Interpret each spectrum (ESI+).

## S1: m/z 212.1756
(152.1433,45) = C10H18N+ / (153.0909,6) / (170.1539,100) = C10H20NO+ / (212.1757,77) = C11H22N3O+ (precursor)
ID: C11H22N3O+; most likely C11H21N3O as [M+H]+. No structure assigned. (p = 0.81). Retention 5.5 min.

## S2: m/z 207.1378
(105.0702,14) = C8H9+ / (119.0857,18) = C9H11+ / (121.1014,9) / (123.0806,10) /
(143.0856,9) = C11H11+ / (147.0805,17) = C10H11O+ / (147.1169,10) = C11H15+ / (149.0961,15) = C10H13O+ /
(161.0961,14) = C11H13O+ / (161.1325,10) = C12H17+ / (163.1117,20) = C11H15O+ / (171.1168,12) = C13H15+ /
(189.1273,37) = C13H17O+ / (207.1379,100) = C13H19O2+ (precursor)
ID: Composition C13H19O2+; not identified further. (p = 1.00). Retention 5.5 min.

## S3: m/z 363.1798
(107.0859,14) = C8H11+ / (149.0597,17) = C9H9O2+ / (191.0702,51) = C11H11O3+ / (236.0373,20) /
(261.1481,20) = C16H21O3+ / (285.1484,21) = C18H21O3+ / (287.1274,21) = C17H19O4+ / (289.1072,17) = C16H17O5+ /
(299.1641,17) = C19H23O3+ / (303.1589,100) = C18H23O4+ / (327.1586,28) = C20H23O4+ / (345.1699,93) = C20H25O5+ /
(346.1225,26) / (363.1805,71) = C20H27O6+ (precursor)
ID: Composition C20H27O6+; not identified further. (p = 1.00). Retention 5.5 min.

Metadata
Source given for the study: environmental samples
Instrument: Q Exactive
Method: IODA acquisition, positive mode
Material: seawater dissolved organic matter
Dataset: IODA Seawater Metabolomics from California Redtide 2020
